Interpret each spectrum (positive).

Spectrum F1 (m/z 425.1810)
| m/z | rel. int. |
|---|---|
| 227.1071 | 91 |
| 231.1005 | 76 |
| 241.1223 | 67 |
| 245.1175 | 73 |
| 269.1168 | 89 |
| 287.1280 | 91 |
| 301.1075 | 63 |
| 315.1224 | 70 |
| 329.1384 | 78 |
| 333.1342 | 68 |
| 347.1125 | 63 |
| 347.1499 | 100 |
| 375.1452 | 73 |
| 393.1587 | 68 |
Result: Composition C21H29O9+; not identified further. It comes off at 6.7 min.
Peak formulas, by exact mass: 375.1452: C20H23O7+ (loss of CH6O2) | 347.1499: C19H23O6+ (loss of C2H6O3) | 333.1342: C18H21O6+ (loss of C3H8O3) | 287.1280: C17H19O4+ (loss of C4H10O5) | 245.1175: C15H17O3+ (loss of C6H12O6) | 241.1223: C16H17O2+ (loss of C5H12O7) | 227.1071: C15H15O2+ (loss of C6H14O7)

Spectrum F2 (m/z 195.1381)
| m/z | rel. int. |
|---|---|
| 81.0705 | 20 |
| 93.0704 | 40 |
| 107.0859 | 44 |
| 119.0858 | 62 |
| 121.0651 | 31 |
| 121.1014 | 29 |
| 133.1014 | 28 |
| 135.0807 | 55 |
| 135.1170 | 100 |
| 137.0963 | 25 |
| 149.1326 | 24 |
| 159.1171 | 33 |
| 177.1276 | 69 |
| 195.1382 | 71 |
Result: Composition C12H19O2+; not identified further. It comes off at 6.6 min.
Peak formulas, by exact mass: 195.1382: C12H19O2+ precursor | 177.1276: C12H17O+ (loss of H2O) | 159.1171: C12H15+ (loss of 2 H2O) | 149.1326: C11H17+ (loss of CH2O2) | 137.0963: C9H13O+ (loss of C3H6O) | 135.1170: C10H15+ (loss of C2H4O2) | 135.0807: C9H11O+ (loss of C3H8O) | 133.1014: C10H13+ (loss of C2H6O2) | 121.1014: C9H13+ (loss of C3H6O2) | 121.0651: C8H9O+ (loss of C4H10O) | 119.0858: C9H11+ (loss of C3H8O2) | 107.0859: C8H11+ (loss of C4H8O2) | 93.0704: C7H9+ (loss of C5H10O2) | 81.0705: C6H9+ (loss of C6H10O2)

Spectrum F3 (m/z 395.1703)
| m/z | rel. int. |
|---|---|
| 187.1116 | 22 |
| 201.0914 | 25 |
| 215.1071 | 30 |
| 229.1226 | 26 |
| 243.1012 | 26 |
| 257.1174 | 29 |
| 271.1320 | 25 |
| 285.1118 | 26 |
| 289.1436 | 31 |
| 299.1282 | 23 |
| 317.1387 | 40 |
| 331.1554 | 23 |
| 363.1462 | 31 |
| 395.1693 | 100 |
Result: C20H27O8+; most likely C20H26O8 as [M+H]+. No structure assigned. It comes off at 6.6 min.
Peak formulas, by exact mass: 395.1693: C20H27O8+ precursor | 331.1554: C19H23O5+ (loss of CH2O2 + H2O) | 317.1387: C18H21O5+ (loss of C2H6O3) | 299.1282: C18H19O4+ (loss of C2H8O4) | 289.1436: C17H21O4+ (loss of C3H6O4) | 257.1174: C16H17O3+ (loss of C4H10O5) | 229.1226: C15H17O2+ (loss of C5H10O6) | 215.1071: C14H15O2+ (loss of C6H12O6) | 201.0914: C13H13O2+ (loss of C7H14O6) | 187.1116: C13H15O+

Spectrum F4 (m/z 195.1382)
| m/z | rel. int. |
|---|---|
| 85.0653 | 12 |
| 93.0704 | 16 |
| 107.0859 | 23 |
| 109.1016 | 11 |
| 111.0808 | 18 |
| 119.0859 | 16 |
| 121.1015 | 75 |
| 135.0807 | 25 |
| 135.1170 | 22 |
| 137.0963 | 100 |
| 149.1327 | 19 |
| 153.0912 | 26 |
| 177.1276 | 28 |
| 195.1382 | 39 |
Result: Composition C12H19O2+; not identified further. It comes off at 6.7 min.
Peak formulas, by exact mass: 195.1382: C12H19O2+ precursor | 177.1276: C12H17O+ (loss of H2O) | 153.0912: C9H13O2+ (loss of C3H6) | 149.1327: C11H17+ (loss of CH2O2) | 137.0963: C9H13O+ (loss of C3H6O) | 135.1170: C10H15+ (loss of C2H4O2) | 135.0807: C9H11O+ (loss of C3H8O) | 121.1015: C9H13+ (loss of C3H6O2) | 119.0859: C9H11+ (loss of C3H8O2) | 111.0808: C7H11O+ (loss of C5H8O) | 109.1016: C8H13+ (loss of C4H6O2) | 107.0859: C8H11+ (loss of C4H8O2) | 93.0704: C7H9+ (loss of C5H10O2) | 85.0653: C5H9O+ (loss of C7H10O)

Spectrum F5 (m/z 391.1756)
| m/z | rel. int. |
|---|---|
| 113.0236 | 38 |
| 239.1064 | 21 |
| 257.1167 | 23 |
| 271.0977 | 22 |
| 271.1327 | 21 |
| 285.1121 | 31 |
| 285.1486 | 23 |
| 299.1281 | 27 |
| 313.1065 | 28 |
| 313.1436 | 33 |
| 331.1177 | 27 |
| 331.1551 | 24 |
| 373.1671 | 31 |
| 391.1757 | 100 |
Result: C21H27O7+; most likely C21H26O7 as [M+H]+. No structure assigned. It comes off at 6.4 min.
Peak formulas, by exact mass: 391.1757: C21H27O7+ precursor | 331.1551: C19H23O5+ (loss of C2H4O2) | 331.1177: C18H19O6+ (loss of C3H8O) | 313.1436: C19H21O4+ (loss of C2H6O3) | 299.1281: C18H19O4+ (loss of C3H8O3) | 285.1486: C18H21O3+ (loss of C3H6O4) | 285.1121: C17H17O4+ (loss of C4H10O3) | 271.0977: C16H15O4+ (loss of C5H12O3) | 113.0236: C5H5O3+

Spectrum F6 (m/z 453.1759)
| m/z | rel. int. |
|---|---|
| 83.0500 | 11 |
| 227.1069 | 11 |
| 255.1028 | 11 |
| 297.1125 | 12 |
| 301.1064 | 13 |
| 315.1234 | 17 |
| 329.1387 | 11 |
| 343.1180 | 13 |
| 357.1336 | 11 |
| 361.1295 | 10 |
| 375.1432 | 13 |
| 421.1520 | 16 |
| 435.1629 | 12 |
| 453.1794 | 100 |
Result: C22H29O10+; most likely C22H28O10 as [M+H]+. No structure assigned. It comes off at 6.4 min.
Peak formulas, by exact mass: 453.1794: C22H29O10+ precursor | 361.1295: C19H21O7+ (loss of C3H8O3) | 357.1336: C20H21O6+ (loss of C2H8O4) | 343.1180: C19H19O6+ (loss of C3H10O4) | 329.1387: C19H21O5+ (loss of C3H8O5) | 315.1234: C18H19O5+ (loss of C4H10O5) | 255.1028: C16H15O3+ (loss of C6H14O7) | 227.1069: C15H15O2+ | 83.0500: C5H7O+

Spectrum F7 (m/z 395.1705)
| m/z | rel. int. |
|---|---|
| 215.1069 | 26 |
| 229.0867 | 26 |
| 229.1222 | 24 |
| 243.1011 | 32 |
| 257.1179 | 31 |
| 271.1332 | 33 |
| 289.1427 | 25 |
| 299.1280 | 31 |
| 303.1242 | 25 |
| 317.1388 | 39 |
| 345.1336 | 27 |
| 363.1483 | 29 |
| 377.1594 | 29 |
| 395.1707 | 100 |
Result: C20H27O8+; most likely C20H26O8 as [M+H]+. No structure assigned. It comes off at 6.3 min.
Peak formulas, by exact mass: 395.1707: C20H27O8+ precursor | 345.1336: C19H21O6+ (loss of CH6O2) | 317.1388: C18H21O5+ (loss of C2H6O3) | 303.1242: C17H19O5+ (loss of C3H8O3) | 299.1280: C18H19O4+ (loss of C2H8O4) | 271.1332: C17H19O3+ (loss of C3H8O5) | 257.1179: C16H17O3+ (loss of C4H10O5) | 229.1222: C15H17O2+ (loss of C5H10O6) | 229.0867: C14H13O3+ (loss of C6H14O5) | 215.1069: C14H15O2+ (loss of C6H12O6)

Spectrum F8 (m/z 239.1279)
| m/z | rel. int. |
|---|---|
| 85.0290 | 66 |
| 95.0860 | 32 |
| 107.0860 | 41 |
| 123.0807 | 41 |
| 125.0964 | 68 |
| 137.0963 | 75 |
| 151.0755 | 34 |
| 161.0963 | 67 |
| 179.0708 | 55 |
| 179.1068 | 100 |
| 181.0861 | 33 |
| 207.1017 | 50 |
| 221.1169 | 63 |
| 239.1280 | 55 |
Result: C13H19O4+; most likely C13H18O4 as [M+H]+. No structure assigned. It comes off at 6.3 min.
Peak formulas, by exact mass: 239.1280: C13H19O4+ precursor | 207.1017: C12H15O3+ (loss of CH4O) | 181.0861: C10H13O3+ (loss of C3H6O) | 179.1068: C11H15O2+ (loss of C2H4O2) | 179.0708: C10H11O3+ (loss of C3H8O) | 161.0963: C11H13O+ (loss of C2H6O3) | 151.0755: C9H11O2+ (loss of C4H8O2) | 137.0963: C9H13O+ (loss of C4H6O3) | 125.0964: C8H13O+ (loss of C5H6O3) | 123.0807: C8H11O+ (loss of C5H8O3) | 107.0860: C8H11+ (loss of C5H8O4) | 95.0860: C7H11+ (loss of C6H8O4) | 85.0290: C4H5O2+ (loss of C9H14O2)

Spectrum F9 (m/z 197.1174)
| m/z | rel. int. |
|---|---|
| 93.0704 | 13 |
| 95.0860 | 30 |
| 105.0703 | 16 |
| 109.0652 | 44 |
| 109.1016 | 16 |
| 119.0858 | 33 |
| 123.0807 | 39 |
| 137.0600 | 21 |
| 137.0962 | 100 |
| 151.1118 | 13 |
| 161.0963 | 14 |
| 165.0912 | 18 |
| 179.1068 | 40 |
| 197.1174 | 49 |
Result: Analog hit: Methyl jasmonate | CCC=CCC1C(=O)CCC1CC(=O)OC | [M+H]+ | delta -28.0313 | -C2H4. Formula C11H16O3, [M+H]+. The formula is firmer than the structure. It comes off at 6.1 min.
Peak formulas, by exact mass: 197.1174: C11H17O3+ precursor | 179.1068: C11H15O2+ (loss of H2O) | 165.0912: C10H13O2+ (loss of CH4O) | 161.0963: C11H13O+ (loss of 2 H2O) | 151.1118: C10H15O+ (loss of CH2O2) | 137.0962: C9H13O+ (loss of C2H4O2) | 137.0600: C8H9O2+ (loss of C3H8O) | 123.0807: C8H11O+ (loss of C3H6O2) | 119.0858: C9H11+ (loss of C2H6O3) | 109.1016: C8H13+ (loss of C3H4O3) | 109.0652: C7H9O+ (loss of C4H8O2) | 105.0703: C8H9+ (loss of C3H8O3) | 95.0860: C7H11+ (loss of C4H6O3) | 93.0704: C7H9+ (loss of C4H8O3)

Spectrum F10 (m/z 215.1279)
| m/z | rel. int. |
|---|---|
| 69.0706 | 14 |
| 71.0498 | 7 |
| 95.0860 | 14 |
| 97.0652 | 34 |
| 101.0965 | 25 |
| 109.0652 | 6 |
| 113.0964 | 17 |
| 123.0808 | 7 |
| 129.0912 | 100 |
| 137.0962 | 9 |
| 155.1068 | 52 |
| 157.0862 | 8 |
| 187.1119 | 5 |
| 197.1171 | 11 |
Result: C11H19O4+; most likely C11H18O4 as [M+H]+. No structure assigned. It comes off at 6.1 min.
Peak formulas, by exact mass: 197.1171: C11H17O3+ (loss of H2O) | 157.0862: C8H13O3+ (loss of C3H6O) | 155.1068: C9H15O2+ (loss of C2H4O2) | 137.0962: C9H13O+ (loss of C2H6O3) | 129.0912: C7H13O2+ (loss of C4H6O2) | 123.0808: C8H11O+ (loss of C3H8O3) | 113.0964: C7H13O+ (loss of C4H6O3) | 109.0652: C7H9O+ (loss of C4H10O3) | 101.0965: C6H13O+ (loss of C5H6O3) | 97.0652: C6H9O+ (loss of C5H10O3) | 95.0860: C7H11+ (loss of C4H8O4) | 71.0498: C4H7O+ (loss of C7H12O3) | 69.0706: C5H9+ (loss of C6H10O4)

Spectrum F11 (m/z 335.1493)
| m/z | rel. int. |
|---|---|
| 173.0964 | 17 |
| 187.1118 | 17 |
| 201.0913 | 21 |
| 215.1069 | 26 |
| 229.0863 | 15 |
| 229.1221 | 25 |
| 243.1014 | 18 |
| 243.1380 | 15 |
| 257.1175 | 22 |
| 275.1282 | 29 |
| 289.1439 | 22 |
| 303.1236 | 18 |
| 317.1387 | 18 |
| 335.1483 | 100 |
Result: Composition C18H23O6+; not identified further. It comes off at 6.5 min.
Peak formulas, by exact mass: 335.1483: C18H23O6+ precursor | 317.1387: C18H21O5+ (loss of H2O) | 303.1236: C17H19O5+ (loss of CH4O) | 289.1439: C17H21O4+ (loss of CH2O2) | 275.1282: C16H19O4+ (loss of C2H4O2) | 257.1175: C16H17O3+ (loss of C2H6O3) | 243.1380: C16H19O2+ (loss of C2H4O4) | 243.1014: C15H15O3+ (loss of C3H8O3) | 229.1221: C15H17O2+ (loss of C3H6O4) | 229.0863: C14H13O3+ (loss of C4H10O3) | 215.1069: C14H15O2+ (loss of C4H8O4) | 201.0913: C13H13O2+ (loss of C5H10O4) | 187.1118: C13H15O+ (loss of C5H8O5) | 173.0964: C12H13O+ (loss of C6H10O5)

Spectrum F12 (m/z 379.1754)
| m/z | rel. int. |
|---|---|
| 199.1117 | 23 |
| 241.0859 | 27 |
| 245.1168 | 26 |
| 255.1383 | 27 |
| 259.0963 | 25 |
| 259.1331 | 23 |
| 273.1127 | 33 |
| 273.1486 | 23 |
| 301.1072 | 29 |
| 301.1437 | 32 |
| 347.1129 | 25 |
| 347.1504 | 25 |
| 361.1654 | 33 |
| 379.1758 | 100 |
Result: C20H27O7+; most likely C20H26O7 as [M+H]+. No structure assigned. It comes off at 6.5 min.
Peak formulas, by exact mass: 379.1758: C20H27O7+ precursor | 361.1654: C20H25O6+ (loss of H2O) | 347.1504: C19H23O6+ (loss of CH4O) | 301.1437: C18H21O4+ (loss of C2H6O3) | 301.1072: C17H17O5+ (loss of C3H10O2) | 273.1486: C17H21O3+ (loss of C3H6O4) | 273.1127: C16H17O4+ (loss of C4H10O3) | 259.1331: C16H19O3+ (loss of C4H8O4) | 255.1383: C17H19O2+ (loss of C3H8O5) | 199.1117: C14H15O+ (loss of C6H12O6)

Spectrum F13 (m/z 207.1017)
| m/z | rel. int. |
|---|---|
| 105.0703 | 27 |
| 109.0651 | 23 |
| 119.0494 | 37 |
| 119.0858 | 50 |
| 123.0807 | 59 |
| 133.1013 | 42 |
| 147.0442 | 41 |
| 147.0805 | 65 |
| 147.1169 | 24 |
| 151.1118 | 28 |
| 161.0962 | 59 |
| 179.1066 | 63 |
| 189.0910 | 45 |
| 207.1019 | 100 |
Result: Composition C12H15O3+; not identified further. It comes off at 6.1 min.
Peak formulas, by exact mass: 207.1019: C12H15O3+ precursor | 189.0910: C12H13O2+ (loss of H2O) | 179.1066: C11H15O2+ (loss of CO) | 161.0962: C11H13O+ (loss of CH2O2) | 151.1118: C10H15O+ (loss of C2O2) | 147.0805: C10H11O+ (loss of C2H4O2) | 147.0442: C9H7O2+ (loss of C3H8O) | 133.1013: C10H13+ (loss of C2H2O3) | 123.0807: C8H11O+ (loss of C4H4O2) | 119.0858: C9H11+ (loss of C3H4O3) | 119.0494: C8H7O+ (loss of C4H8O2) | 109.0651: C7H9O+ (loss of C5H6O2) | 105.0703: C8H9+ (loss of C4H6O3)

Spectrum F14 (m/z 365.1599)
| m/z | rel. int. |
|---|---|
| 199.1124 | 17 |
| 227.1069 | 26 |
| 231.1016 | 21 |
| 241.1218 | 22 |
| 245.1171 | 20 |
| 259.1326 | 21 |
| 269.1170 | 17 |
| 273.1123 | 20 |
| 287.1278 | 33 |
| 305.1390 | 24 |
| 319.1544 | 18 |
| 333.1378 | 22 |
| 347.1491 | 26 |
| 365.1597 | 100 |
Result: C19H25O7+; most likely C19H24O7 as [M+H]+. No structure assigned. It comes off at 6.1 min.
Peak formulas, by exact mass: 365.1597: C19H25O7+ precursor | 347.1491: C19H23O6+ (loss of H2O) | 319.1544: C18H23O5+ (loss of CH2O2) | 305.1390: C17H21O5+ (loss of C2H4O2) | 287.1278: C17H19O4+ (loss of C2H6O3) | 273.1123: C16H17O4+ (loss of C3H8O3) | 245.1171: C15H17O3+ (loss of C4H8O4) | 231.1016: C14H15O3+ (loss of C5H10O4) | 227.1069: C15H15O2+ (loss of C4H10O5) | 199.1124: C14H15O+ (loss of C5H10O6)

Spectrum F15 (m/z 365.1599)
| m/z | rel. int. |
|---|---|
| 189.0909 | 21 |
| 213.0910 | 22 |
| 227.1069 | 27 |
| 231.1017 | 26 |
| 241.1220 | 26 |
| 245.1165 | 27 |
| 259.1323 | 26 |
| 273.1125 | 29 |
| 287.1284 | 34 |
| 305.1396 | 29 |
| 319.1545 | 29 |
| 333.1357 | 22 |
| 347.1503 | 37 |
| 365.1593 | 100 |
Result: Composition C19H25O7+; not identified further. It comes off at 6.0 min.
Peak formulas, by exact mass: 365.1593: C19H25O7+ precursor | 347.1503: C19H23O6+ (loss of H2O) | 319.1545: C18H23O5+ (loss of CH2O2) | 305.1396: C17H21O5+ (loss of C2H4O2) | 287.1284: C17H19O4+ (loss of C2H6O3) | 273.1125: C16H17O4+ (loss of C3H8O3) | 231.1017: C14H15O3+ (loss of C5H10O4) | 227.1069: C15H15O2+ (loss of C4H10O5) | 213.0910: C14H13O2+ (loss of C5H12O5) | 189.0909: C12H13O2+ (loss of C7H12O5)

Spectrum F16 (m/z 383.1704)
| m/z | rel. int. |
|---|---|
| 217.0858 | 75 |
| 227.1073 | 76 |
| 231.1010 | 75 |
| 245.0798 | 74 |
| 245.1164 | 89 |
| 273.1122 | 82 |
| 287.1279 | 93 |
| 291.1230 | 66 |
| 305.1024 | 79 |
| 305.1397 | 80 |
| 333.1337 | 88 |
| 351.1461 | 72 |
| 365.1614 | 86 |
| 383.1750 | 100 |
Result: C19H27O8+; most likely C19H26O8 as [M+H]+. No structure assigned. It comes off at 6.3 min.
Peak formulas, by exact mass: 383.1750: C19H27O8+ precursor | 365.1614: C19H25O7+ (loss of H2O) | 333.1337: C18H21O6+ (loss of CH6O2) | 305.1397: C17H21O5+ (loss of C2H6O3) | 305.1024: C16H17O6+ (loss of C3H10O2) | 291.1230: C16H19O5+ (loss of C3H8O3) | 287.1279: C17H19O4+ (loss of C2H8O4) | 273.1122: C16H17O4+ (loss of C3H10O4) | 217.0858: C13H13O3+ (loss of C6H14O5)

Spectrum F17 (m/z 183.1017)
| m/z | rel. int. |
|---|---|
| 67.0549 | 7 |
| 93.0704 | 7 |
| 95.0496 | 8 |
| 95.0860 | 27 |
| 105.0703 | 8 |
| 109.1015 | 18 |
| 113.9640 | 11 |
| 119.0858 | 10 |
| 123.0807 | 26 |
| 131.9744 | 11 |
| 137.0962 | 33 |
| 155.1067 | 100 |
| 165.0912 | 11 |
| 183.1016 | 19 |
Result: Composition C10H15O3+; not identified further. It comes off at 6.4 min.
Peak formulas, by exact mass: 183.1016: C10H15O3+ precursor | 165.0912: C10H13O2+ (loss of H2O) | 155.1067: C9H15O2+ (loss of CO) | 137.0962: C9H13O+ (loss of CH2O2) | 123.0807: C8H11O+ (loss of C2H4O2) | 119.0858: C9H11+ (loss of CH2O2 + H2O) | 109.1015: C8H13+ (loss of C2H2O3) | 105.0703: C8H9+ (loss of C2H6O3) | 95.0860: C7H11+ (loss of C3H4O3) | 95.0496: C6H7O+ (loss of C4H8O2) | 93.0704: C7H9+ (loss of C3H6O3) | 67.0549: C5H7+ (loss of C5H8O3)

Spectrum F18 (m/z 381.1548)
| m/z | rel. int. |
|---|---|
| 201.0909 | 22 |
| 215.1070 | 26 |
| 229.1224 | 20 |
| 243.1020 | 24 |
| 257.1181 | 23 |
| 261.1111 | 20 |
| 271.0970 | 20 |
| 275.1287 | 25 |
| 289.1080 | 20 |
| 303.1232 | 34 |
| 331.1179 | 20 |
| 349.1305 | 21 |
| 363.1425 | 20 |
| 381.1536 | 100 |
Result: C19H25O8+; most likely C19H24O8 as [M+H]+. No structure assigned. It comes off at 6.1 min.
Peak formulas, by exact mass: 381.1536: C19H25O8+ precursor | 331.1179: C18H19O6+ (loss of CH6O2) | 303.1232: C17H19O5+ (loss of C2H6O3) | 289.1080: C16H17O5+ (loss of C3H8O3) | 275.1287: C16H19O4+ (loss of C3H6O4) | 271.0970: C16H15O4+ (loss of C3H10O4) | 257.1181: C16H17O3+ (loss of C3H8O5) | 243.1020: C15H15O3+ (loss of C4H10O5) | 229.1224: C15H17O2+ (loss of C4H8O6) | 215.1070: C14H15O2+ (loss of C5H10O6) | 201.0909: C13H13O2+ (loss of C6H12O6)

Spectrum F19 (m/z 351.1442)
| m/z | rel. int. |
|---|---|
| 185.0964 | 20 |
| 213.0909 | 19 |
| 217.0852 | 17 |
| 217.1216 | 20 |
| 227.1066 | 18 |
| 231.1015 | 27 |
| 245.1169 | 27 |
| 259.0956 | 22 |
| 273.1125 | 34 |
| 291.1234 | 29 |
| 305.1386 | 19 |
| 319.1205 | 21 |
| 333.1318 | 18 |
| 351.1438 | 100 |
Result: C18H23O7+; most likely C18H22O7 as [M+H]+. No structure assigned. It comes off at 6.0 min.
Peak formulas, by exact mass: 351.1438: C18H23O7+ precursor | 305.1386: C17H21O5+ (loss of CH2O2) | 291.1234: C16H19O5+ (loss of C2H4O2) | 273.1125: C16H17O4+ (loss of C2H6O3) | 231.1015: C14H15O3+ (loss of C4H8O4) | 227.1066: C15H15O2+ (loss of C3H8O5) | 213.0909: C14H13O2+ (loss of C4H10O5) | 185.0964: C13H13O+ (loss of C5H10O6)

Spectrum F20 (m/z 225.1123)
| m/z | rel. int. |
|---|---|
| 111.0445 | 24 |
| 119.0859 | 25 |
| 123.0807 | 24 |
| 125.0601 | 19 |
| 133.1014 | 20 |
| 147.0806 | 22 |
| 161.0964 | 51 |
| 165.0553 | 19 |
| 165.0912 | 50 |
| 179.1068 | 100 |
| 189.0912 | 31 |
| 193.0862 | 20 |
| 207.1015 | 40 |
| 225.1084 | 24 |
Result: Composition C12H17O4+; not identified further. It comes off at 6.1 min.
Peak formulas, by exact mass: 207.1015: C12H15O3+ (loss of H2O) | 193.0862: C11H13O3+ (loss of CH4O) | 189.0912: C12H13O2+ (loss of 2 H2O) | 179.1068: C11H15O2+ (loss of CH2O2) | 165.0912: C10H13O2+ (loss of C2H4O2) | 165.0553: C9H9O3+ (loss of C3H8O) | 161.0964: C11H13O+ (loss of CH2O2 + H2O) | 147.0806: C10H11O+ (loss of C2H6O3) | 133.1014: C10H13+ (loss of C2H4O4) | 125.0601: C7H9O2+ (loss of C5H8O2) | 123.0807: C8H11O+ (loss of C4H6O3) | 119.0859: C9H11+ (loss of C3H6O4) | 111.0445: C6H7O2+ (loss of C6H10O2)

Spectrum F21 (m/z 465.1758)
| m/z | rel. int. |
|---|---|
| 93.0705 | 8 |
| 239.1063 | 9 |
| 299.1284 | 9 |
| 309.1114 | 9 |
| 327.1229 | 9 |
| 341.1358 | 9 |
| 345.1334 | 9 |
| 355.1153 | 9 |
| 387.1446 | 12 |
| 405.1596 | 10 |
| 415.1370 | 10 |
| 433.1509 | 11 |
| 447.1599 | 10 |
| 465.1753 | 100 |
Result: Composition C23H29O10+; not identified further. It comes off at 6.1 min.
Peak formulas, by exact mass: 465.1753: C23H29O10+ precursor | 433.1509: C22H25O9+ (loss of CH4O) | 387.1446: C21H23O7+ (loss of C2H6O3) | 345.1334: C19H21O6+ (loss of C4H8O4) | 327.1229: C19H19O5+ (loss of C4H10O5) | 299.1284: C18H19O4+ (loss of C5H10O6) | 93.0705: C7H9+

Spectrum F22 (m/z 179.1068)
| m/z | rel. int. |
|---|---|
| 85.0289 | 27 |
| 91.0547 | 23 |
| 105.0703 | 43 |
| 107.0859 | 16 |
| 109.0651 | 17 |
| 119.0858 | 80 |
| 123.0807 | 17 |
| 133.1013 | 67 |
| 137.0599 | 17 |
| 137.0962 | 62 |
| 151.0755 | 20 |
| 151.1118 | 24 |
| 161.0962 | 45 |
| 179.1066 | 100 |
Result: Composition C11H15O2+; not identified further. It comes off at 6.3 min.
Peak formulas, by exact mass: 179.1066: C11H15O2+ precursor | 161.0962: C11H13O+ (loss of H2O) | 151.1118: C10H15O+ (loss of CO) | 151.0755: C9H11O2+ (loss of C2H4) | 137.0962: C9H13O+ (loss of C2H2O) | 137.0599: C8H9O2+ (loss of C3H6) | 133.1013: C10H13+ (loss of CH2O2) | 123.0807: C8H11O+ (loss of C3H4O) | 119.0858: C9H11+ (loss of C2H4O2) | 109.0651: C7H9O+ (loss of C4H6O) | 107.0859: C8H11+ (loss of C3H4O2) | 105.0703: C8H9+ (loss of C3H6O2) | 91.0547: C7H7+ (loss of C4H8O2) | 85.0289: C4H5O2+ (loss of C7H10)

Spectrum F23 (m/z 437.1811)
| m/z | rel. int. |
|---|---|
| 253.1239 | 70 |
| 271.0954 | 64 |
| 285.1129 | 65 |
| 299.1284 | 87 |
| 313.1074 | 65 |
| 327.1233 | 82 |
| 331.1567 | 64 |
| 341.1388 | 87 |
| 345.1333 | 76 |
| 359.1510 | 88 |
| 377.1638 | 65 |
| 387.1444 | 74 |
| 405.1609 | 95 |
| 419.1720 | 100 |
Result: Composition C22H29O9+; not identified further. It comes off at 6.3 min.
Peak formulas, by exact mass: 419.1720: C22H27O8+ (loss of H2O) | 387.1444: C21H23O7+ (loss of CH6O2) | 359.1510: C20H23O6+ (loss of C2H6O3) | 341.1388: C20H21O5+ (loss of C2H8O4) | 327.1233: C19H19O5+ (loss of C3H10O4) | 299.1284: C18H19O4+ (loss of C4H10O5) | 285.1129: C17H17O4+ (loss of C5H12O5) | 253.1239: C17H17O2+ (loss of C5H12O7)

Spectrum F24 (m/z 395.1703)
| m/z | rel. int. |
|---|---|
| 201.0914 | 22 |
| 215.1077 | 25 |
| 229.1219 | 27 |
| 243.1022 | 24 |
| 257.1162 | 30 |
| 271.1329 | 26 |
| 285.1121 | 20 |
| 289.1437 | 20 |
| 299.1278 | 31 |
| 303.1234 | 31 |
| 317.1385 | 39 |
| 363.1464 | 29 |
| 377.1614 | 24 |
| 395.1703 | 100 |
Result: C20H27O8+; most likely C20H26O8 as [M+H]+. No structure assigned. It comes off at 6.4 min.
Peak formulas, by exact mass: 395.1703: C20H27O8+ precursor | 377.1614: C20H25O7+ (loss of H2O) | 317.1385: C18H21O5+ (loss of C2H6O3) | 303.1234: C17H19O5+ (loss of C3H8O3) | 299.1278: C18H19O4+ (loss of C2H8O4) | 289.1437: C17H21O4+ (loss of C3H6O4) | 285.1121: C17H17O4+ (loss of C3H10O4) | 271.1329: C17H19O3+ (loss of C3H8O5) | 243.1022: C15H15O3+ (loss of C5H12O5) | 215.1077: C14H15O2+ (loss of C6H12O6) | 201.0914: C13H13O2+ (loss of C7H14O6)

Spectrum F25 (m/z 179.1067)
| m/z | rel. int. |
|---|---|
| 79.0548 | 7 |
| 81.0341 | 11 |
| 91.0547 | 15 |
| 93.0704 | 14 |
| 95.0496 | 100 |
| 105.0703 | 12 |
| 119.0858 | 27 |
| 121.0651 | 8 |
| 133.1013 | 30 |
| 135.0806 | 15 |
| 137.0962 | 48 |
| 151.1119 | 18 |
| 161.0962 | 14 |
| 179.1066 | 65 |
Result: Composition C11H15O2+; not identified further. It comes off at 6.5 min.
Peak formulas, by exact mass: 179.1066: C11H15O2+ precursor | 161.0962: C11H13O+ (loss of H2O) | 151.1119: C10H15O+ (loss of CO) | 137.0962: C9H13O+ (loss of C2H2O) | 135.0806: C9H11O+ (loss of C2H4O) | 133.1013: C10H13+ (loss of CH2O2) | 121.0651: C8H9O+ (loss of C3H6O) | 119.0858: C9H11+ (loss of C2H4O2) | 105.0703: C8H9+ (loss of C3H6O2) | 95.0496: C6H7O+ (loss of C5H8O) | 93.0704: C7H9+ (loss of C4H6O2) | 91.0547: C7H7+ (loss of C4H8O2) | 81.0341: C5H5O+ (loss of C6H10O) | 79.0548: C6H7+ (loss of C5H8O2)

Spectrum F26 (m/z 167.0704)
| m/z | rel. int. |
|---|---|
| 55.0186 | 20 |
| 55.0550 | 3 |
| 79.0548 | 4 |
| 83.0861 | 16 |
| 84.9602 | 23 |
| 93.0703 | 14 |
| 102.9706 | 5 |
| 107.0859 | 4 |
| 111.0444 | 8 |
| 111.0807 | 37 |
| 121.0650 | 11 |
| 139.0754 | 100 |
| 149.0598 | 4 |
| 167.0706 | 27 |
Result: Composition C9H11O3+; not identified further. It comes off at 6.2 min.
Peak formulas, by exact mass: 167.0706: C9H11O3+ precursor | 139.0754: C8H11O2+ (loss of CO) | 121.0650: C8H9O+ (loss of CH2O2) | 111.0807: C7H11O+ (loss of C2O2) | 111.0444: C6H7O2+ (loss of C3H4O) | 93.0703: C7H9+ (loss of C2H2O3) | 83.0861: C6H11+ (loss of C3O3) | 55.0186: C3H3O+ (loss of C6H8O2)

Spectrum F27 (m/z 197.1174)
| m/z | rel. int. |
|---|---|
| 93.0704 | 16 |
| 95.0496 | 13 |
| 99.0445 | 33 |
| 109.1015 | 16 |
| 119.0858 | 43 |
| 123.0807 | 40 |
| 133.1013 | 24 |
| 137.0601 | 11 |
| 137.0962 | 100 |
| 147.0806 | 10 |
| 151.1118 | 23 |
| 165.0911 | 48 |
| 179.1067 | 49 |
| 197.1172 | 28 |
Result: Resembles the [M+H]+ spectrum of Methyl jasmonate (CCC=CCC1C(=O)CCC1CC(=O)OC, m/z 225.1485); the precursor differs by -C2H4. Ion C11H17O3+, neutral C11H16O3. The formula is firmer than the structure. It comes off at 6.5 min.
Peak formulas, by exact mass: 197.1172: C11H17O3+ precursor | 179.1067: C11H15O2+ (loss of H2O) | 165.0911: C10H13O2+ (loss of CH4O) | 151.1118: C10H15O+ (loss of CH2O2) | 147.0806: C10H11O+ (loss of CH6O2) | 137.0962: C9H13O+ (loss of C2H4O2) | 137.0601: C8H9O2+ (loss of C3H8O) | 133.1013: C10H13+ (loss of CH2O2 + H2O) | 123.0807: C8H11O+ (loss of C3H6O2) | 119.0858: C9H11+ (loss of C2H6O3) | 109.1015: C8H13+ (loss of C3H4O3) | 95.0496: C6H7O+ (loss of C5H10O2) | 93.0704: C7H9+ (loss of C4H8O3)

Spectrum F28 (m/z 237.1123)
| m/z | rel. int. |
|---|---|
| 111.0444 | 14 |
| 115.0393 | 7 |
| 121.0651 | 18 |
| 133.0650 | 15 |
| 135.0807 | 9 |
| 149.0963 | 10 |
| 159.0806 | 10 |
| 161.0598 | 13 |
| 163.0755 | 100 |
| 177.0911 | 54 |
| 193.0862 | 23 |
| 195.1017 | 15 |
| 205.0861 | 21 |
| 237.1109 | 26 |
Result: Composition C13H17O4+; not identified further. It comes off at 6.6 min.
Peak formulas, by exact mass: 237.1109: C13H17O4+ precursor | 205.0861: C12H13O3+ (loss of CH4O) | 195.1017: C11H15O3+ (loss of C2H2O) | 193.0862: C11H13O3+ (loss of C2H4O) | 177.0911: C11H13O2+ (loss of C2H4O2) | 163.0755: C10H11O2+ (loss of C3H6O2) | 161.0598: C10H9O2+ (loss of C3H8O2) | 159.0806: C11H11O+ (loss of C2H6O3) | 149.0963: C10H13O+ (loss of C3H4O3) | 135.0807: C9H11O+ (loss of C4H6O3) | 133.0650: C9H9O+ (loss of C4H8O3) | 121.0651: C8H9O+ (loss of C5H8O3) | 115.0393: C5H7O3+ (loss of C8H10O) | 111.0444: C6H7O2+ (loss of C7H10O2)

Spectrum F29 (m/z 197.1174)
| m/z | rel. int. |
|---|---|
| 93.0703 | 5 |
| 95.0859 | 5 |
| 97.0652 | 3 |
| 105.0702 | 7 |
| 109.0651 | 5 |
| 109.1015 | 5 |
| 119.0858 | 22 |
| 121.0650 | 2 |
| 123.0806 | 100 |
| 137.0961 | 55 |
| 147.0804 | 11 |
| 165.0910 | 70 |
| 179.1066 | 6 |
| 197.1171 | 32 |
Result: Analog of Methyl jasmonate (CCC=CCC1C(=O)CCC1CC(=O)OC); mass difference -28.0313, -C2H4. Likely C11H16O3, observed as [M+H]+. The link is tentative. It comes off at 6.4 min.
Peak formulas, by exact mass: 197.1171: C11H17O3+ precursor | 179.1066: C11H15O2+ (loss of H2O) | 165.0910: C10H13O2+ (loss of CH4O) | 147.0804: C10H11O+ (loss of CH6O2) | 137.0961: C9H13O+ (loss of C2H4O2) | 123.0806: C8H11O+ (loss of C3H6O2) | 121.0650: C8H9O+ (loss of C3H8O2) | 119.0858: C9H11+ (loss of C2H6O3) | 109.1015: C8H13+ (loss of C3H4O3) | 109.0651: C7H9O+ (loss of C4H8O2) | 105.0702: C8H9+ (loss of C3H8O3) | 97.0652: C6H9O+ (loss of C5H8O2) | 95.0859: C7H11+ (loss of C4H6O3) | 93.0703: C7H9+ (loss of C4H8O3)

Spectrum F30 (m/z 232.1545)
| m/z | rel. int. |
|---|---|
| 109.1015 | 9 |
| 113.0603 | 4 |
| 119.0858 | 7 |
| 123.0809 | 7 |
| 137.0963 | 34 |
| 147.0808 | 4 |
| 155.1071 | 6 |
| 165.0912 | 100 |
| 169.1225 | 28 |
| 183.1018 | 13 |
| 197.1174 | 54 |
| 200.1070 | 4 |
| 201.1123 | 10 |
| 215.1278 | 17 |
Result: Composition C11H22NO4+; not identified further. It comes off at 6.4 min.
Peak formulas, by exact mass: 215.1278: C11H19O4+ (loss of NH3) | 201.1123: C10H17O4+ (loss of CH5N) | 197.1174: C11H17O3+ (loss of H2O + NH3) | 183.1018: C10H15O3+ (loss of CH7NO) | 169.1225: C10H17O2+ (loss of CH5NO2) | 165.0912: C10H13O2+ (loss of CH9NO2) | 155.1071: C9H15O2+ (loss of C2H7NO2) | 147.0808: C10H11O+ (loss of CH11NO3) | 137.0963: C9H13O+ (loss of C2H9NO3) | 123.0809: C8H11O+ (loss of C3H11NO3) | 119.0858: C9H11+ (loss of C2H11NO4) | 109.1015: C8H13+ (loss of C3H9NO4)

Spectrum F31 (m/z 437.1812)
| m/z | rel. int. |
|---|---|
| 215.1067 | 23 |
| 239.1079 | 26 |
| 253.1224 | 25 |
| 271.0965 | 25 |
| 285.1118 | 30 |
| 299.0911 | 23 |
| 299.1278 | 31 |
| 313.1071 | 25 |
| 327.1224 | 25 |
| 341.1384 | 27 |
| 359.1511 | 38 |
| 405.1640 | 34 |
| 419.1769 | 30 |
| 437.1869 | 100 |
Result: Composition C22H29O9+; not identified further. It comes off at 6.0 min.
Peak formulas, by exact mass: 437.1869: C22H29O9+ precursor | 359.1511: C20H23O6+ (loss of C2H6O3) | 299.1278: C18H19O4+ (loss of C4H10O5) | 271.0965: C16H15O4+ (loss of C6H14O5) | 253.1224: C17H17O2+ (loss of C5H12O7) | 239.1079: C16H15O2+ (loss of C6H14O7) | 215.1067: C14H15O2+

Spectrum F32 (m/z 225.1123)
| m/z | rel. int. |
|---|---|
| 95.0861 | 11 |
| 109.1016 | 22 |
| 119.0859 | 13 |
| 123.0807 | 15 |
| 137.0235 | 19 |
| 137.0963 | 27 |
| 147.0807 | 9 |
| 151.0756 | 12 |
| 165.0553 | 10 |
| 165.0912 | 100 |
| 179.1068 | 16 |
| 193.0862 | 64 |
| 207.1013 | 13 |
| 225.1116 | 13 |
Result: C12H17O4+; most likely C12H16O4 as [M+H]+. No structure assigned. It comes off at 6.3 min.
Peak formulas, by exact mass: 225.1116: C12H17O4+ precursor | 207.1013: C12H15O3+ (loss of H2O) | 193.0862: C11H13O3+ (loss of CH4O) | 179.1068: C11H15O2+ (loss of CH2O2) | 165.0912: C10H13O2+ (loss of C2H4O2) | 165.0553: C9H9O3+ (loss of C3H8O) | 151.0756: C9H11O2+ (loss of C3H6O2) | 147.0807: C10H11O+ (loss of C2H6O3) | 137.0963: C9H13O+ (loss of C3H4O3) | 137.0235: C7H5O3+ (loss of C5H12O) | 123.0807: C8H11O+ (loss of C4H6O3) | 119.0859: C9H11+ (loss of C3H6O4) | 109.1016: C8H13+ (loss of C4H4O4) | 95.0861: C7H11+ (loss of C5H6O4)

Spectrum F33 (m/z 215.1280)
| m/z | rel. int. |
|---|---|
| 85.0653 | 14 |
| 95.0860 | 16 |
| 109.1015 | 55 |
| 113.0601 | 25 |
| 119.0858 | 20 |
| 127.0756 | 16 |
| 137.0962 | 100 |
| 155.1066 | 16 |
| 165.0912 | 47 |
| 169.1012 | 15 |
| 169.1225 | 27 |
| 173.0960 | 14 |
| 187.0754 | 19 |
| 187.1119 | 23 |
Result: C11H19O4+; most likely C11H18O4 as [M+H]+. No structure assigned. It comes off at 6.5 min.
Peak formulas, by exact mass: 169.1225: C10H17O2+ (loss of CH2O2) | 165.0912: C10H13O2+ (loss of CH6O2) | 155.1066: C9H15O2+ (loss of C2H4O2) | 137.0962: C9H13O+ (loss of C2H6O3) | 127.0756: C7H11O2+ (loss of C4H8O2) | 119.0858: C9H11+ (loss of C2H8O4) | 113.0601: C6H9O2+ (loss of C5H10O2) | 109.1015: C8H13+ (loss of C3H6O4) | 95.0860: C7H11+ (loss of C4H8O4) | 85.0653: C5H9O+ (loss of C6H10O3)

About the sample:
Source given for the study: dissolved organic matter
Mass spectrometer: Q Exactive Plus
Study design: An interlaboratory study of dissolved organic matter (DOM) analysed by LC-MS/MS. Sample types appear to include a DOM extract (A), dilutions or mixtures with M (A5M, A15M, A45M), M alone, and a solid-phase extraction blank. Triplicate injections per sample.
Preparation in this study: Solid-phase extraction (PPL) of DOM; LC-MS/MS on Q Exactive Plus, positive mode, MS2 acquisition.
Material: dissolved organic matter, PPL extract
Title: NIOZ data for DOM interlaboratory study
